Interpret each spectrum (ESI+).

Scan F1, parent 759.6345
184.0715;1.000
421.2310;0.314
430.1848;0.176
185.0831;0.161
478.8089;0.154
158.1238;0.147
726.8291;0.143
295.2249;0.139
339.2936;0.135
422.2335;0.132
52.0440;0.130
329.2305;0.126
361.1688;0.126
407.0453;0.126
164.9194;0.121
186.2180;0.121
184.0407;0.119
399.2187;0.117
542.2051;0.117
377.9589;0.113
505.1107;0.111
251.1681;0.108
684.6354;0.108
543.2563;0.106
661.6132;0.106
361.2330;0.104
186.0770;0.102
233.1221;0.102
SM 38:1;O2, C43H87N2O6P, [M+H]+; sphingomyelin by its class-specific fragments. RT = 7.2 min.
Peak formulas, by exact mass: 295.2249: C18H31O3+

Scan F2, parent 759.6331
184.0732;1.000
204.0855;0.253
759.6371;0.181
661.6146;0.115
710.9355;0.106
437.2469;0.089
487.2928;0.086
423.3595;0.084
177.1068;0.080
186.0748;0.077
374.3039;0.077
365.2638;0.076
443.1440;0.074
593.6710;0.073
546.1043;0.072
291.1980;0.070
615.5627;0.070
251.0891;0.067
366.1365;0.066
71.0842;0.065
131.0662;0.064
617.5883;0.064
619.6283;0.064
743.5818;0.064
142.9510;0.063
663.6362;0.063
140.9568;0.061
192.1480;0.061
sphingomyelin; SM 38:1;O2; C43H87N2O6P; [M+H]+. Only the total of carbons and double bonds is known. RT = 8.3 min.
Peak formulas, by exact mass: 759.6371: C43H88N2O6P+ precursor; 663.6362: C42H83N2O3+ loss of CH5O3P; 593.6710: C40H85N2+; 374.3039: C24H40NO2+

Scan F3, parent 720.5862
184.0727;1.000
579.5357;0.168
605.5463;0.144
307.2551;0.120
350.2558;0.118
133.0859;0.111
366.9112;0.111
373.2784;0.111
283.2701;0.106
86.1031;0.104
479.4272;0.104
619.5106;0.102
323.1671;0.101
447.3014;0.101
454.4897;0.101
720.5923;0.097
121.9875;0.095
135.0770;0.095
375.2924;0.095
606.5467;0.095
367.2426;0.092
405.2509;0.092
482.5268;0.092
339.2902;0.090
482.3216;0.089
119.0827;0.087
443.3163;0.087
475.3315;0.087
[M+H]+ of PC O-32:0, C40H82NO7P (rule-based lipid annotation). RT = 8.8 min.
Peak formulas, by exact mass: 720.5923: C40H83NO7P+ precursor; 619.5106: C38H70NO3P+•; 606.5467: C38H72NO4+; 605.5463: C39H73O4+; 579.5357: C37H71O4+; 482.5268: C32H68NO+; 482.3216: C23H49NO7P+; 339.2902: C21H39O3+

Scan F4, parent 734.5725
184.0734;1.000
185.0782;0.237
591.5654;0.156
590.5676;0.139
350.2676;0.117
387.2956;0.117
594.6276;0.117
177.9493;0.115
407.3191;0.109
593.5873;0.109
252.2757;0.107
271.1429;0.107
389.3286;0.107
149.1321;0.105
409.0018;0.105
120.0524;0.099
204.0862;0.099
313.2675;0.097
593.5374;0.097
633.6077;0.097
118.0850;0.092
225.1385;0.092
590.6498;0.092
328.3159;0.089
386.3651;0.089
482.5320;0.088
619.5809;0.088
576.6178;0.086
phosphatidylcholine; PC 32:0; C40H80NO8P; [M+H]+. Only the total of carbons and double bonds is known. RT = 9.2 min.
Peak formulas, by exact mass: 619.5809: C37H80O4P+; 593.5873: C39H77O3+; 482.5320: C32H68NO+; 389.3286: C25H43NO2+•; 350.2676: C21H36NO3+; 271.1429: C13H21NO5+•; 204.0862: C8H14NO5+; 149.1321: C11H17+

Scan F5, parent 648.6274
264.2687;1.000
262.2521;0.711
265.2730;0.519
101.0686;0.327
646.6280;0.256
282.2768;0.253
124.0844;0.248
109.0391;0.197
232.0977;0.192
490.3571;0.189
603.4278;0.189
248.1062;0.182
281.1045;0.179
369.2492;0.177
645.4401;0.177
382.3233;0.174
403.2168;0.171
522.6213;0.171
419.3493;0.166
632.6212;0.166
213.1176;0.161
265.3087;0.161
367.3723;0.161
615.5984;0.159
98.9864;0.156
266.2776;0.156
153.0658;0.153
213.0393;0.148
Cer 42:2;O2, C42H81NO3, [M+H]+; ceramide by its class-specific fragments. Only the total of carbons and double bonds is known. RT = 10.2 min.
Peak formulas, by exact mass: 264.2687: C18H34N+; 262.2521: C18H32N+

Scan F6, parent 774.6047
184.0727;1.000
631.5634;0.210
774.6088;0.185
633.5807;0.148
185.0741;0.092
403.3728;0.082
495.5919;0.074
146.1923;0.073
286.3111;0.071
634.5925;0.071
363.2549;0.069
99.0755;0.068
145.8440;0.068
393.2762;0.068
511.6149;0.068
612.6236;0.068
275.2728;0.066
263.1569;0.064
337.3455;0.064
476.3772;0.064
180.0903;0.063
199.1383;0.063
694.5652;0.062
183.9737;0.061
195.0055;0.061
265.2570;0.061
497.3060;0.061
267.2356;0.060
The ion is best explained as C43H85NO8P+. RT = 10.2 min.
Peak formulas, by exact mass: 774.6088: C43H85NO8P+ precursor; 634.5925: C37H81NO4P+; 633.5807: C41H77O4+; 631.5634: C41H75O4+; 337.3455: C23H45O+; 286.3111: C18H40NO+; 275.2728: C20H35+; 195.0055: C5H8O6P+

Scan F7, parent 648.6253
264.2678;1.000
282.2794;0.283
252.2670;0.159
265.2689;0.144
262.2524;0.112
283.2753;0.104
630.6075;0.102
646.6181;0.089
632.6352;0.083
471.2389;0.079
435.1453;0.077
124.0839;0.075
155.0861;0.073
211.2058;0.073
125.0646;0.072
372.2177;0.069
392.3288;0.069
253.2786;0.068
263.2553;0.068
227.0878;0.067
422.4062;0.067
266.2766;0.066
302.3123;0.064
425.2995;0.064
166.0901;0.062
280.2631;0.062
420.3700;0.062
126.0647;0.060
Lipid: Cer 18:1;O2/24:1 (C42H81NO3, [M+H]+). RT = 10.7 min.
Peak formulas, by exact mass: 282.2794: C18H36NO+; 280.2631: C18H34NO+; 264.2678: C18H34N+; 262.2524: C18H32N+; 252.2670: C17H34N+; 211.2058: C14H27O+; 155.0861: C12H11+

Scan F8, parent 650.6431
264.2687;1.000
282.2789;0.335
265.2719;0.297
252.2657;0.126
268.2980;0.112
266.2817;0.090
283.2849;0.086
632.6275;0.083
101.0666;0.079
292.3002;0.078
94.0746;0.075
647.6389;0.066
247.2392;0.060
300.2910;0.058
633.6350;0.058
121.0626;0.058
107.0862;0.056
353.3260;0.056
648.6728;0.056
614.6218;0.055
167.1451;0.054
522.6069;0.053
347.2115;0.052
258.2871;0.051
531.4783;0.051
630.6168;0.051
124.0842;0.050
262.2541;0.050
Cer 18:1;O2/24:0, C42H83NO3, [M+H]+; ceramide by its class-specific fragments. RT = 10.9 min.
Peak formulas, by exact mass: 614.6218: C42H80NO+ loss of 2 H2O; 300.2910: C18H38NO2+; 292.3002: C20H38N+; 282.2789: C18H36NO+; 268.2980: C18H38N+; 264.2687: C18H34N+; 262.2541: C18H32N+; 107.0862: C8H11+

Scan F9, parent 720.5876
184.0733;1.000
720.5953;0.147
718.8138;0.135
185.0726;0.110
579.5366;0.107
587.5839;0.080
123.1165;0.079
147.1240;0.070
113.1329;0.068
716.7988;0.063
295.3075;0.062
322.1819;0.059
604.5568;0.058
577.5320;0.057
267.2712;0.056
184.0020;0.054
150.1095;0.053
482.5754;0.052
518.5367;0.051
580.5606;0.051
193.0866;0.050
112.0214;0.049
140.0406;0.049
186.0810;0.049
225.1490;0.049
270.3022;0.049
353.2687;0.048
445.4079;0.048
Level 3: PC O-32:0 | C40H82NO7P | [M+H]+. Only the total of carbons and double bonds is known. RT = 11.1 min.
Peak formulas, by exact mass: 720.5953: C40H83NO7P+ precursor; 579.5366: C37H71O4+; 577.5320: C34H74O4P+; 353.2687: C21H37O4+; 225.1490: C13H21O3+; 193.0866: C11H13O3+; 123.1165: C9H15+; 113.1329: C8H17+

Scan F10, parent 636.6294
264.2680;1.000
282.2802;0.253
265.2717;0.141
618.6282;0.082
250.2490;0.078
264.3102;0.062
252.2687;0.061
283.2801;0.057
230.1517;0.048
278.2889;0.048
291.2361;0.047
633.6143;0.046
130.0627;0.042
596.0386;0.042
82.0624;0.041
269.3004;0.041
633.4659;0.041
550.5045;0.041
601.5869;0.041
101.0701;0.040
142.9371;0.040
ceramide; Cer 18:1;O2/23:0; C41H81NO3; [M+H]+. Double-bond positions are not determined. RT = 11.5 min.
Peak formulas, by exact mass: 282.2802: C18H36NO+; 264.2680: C18H34N+; 252.2687: C17H34N+

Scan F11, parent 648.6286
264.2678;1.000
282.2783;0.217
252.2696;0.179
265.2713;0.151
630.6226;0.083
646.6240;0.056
[M+H]+ of Cer 18:1;O2/24:1, C42H81NO3 (rule-based lipid annotation). Double-bond positions are not determined. RT = 12.5 min.
Peak formulas, by exact mass: 282.2783: C18H36NO+; 264.2678: C18H34N+; 252.2696: C17H34N+

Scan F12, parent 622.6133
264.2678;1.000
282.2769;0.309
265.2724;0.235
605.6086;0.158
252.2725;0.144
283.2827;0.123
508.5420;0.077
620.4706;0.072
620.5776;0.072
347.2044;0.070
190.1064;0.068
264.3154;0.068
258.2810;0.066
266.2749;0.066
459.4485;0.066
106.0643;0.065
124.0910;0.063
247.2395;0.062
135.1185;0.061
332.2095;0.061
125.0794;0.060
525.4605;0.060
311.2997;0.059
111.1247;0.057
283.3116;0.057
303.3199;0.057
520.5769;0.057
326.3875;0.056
ceramide; Cer 18:1;O2/22:0; C40H79NO3; [M+H]+. RT = 12.7 min.
Peak formulas, by exact mass: 508.5420: C34H70NO+; 282.2769: C18H36NO+; 264.2678: C18H34N+; 106.0643: C7H8N+

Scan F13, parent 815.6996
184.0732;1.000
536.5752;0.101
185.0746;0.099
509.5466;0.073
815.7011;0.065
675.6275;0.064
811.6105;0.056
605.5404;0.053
sphingomyelin; SM 42:1;O2; C47H95N2O6P; [M+H]+. Only the total of carbons and double bonds is known. RT = 12.9 min.
Peak formulas, by exact mass: 815.7011: C47H96N2O6P+ precursor; 605.5404: C34H74N2O4P+; 536.5752: C36H74NO+

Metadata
Organism listed for the study: Pseudomonas aeruginosa group
Acquired on: maXis
Study design: Sputum samples from people with cystic fibrosis, healthy controls and a control group were grown in artificial media mimicking the CF lung at different pH values. The design tests how medium pH affects the metabolome of the resulting cultures. Raw sputum samples are also included.
Material: sputum culture in artificial CF medium
Setting: pH 7.5
Title: WinCF pH Experiments
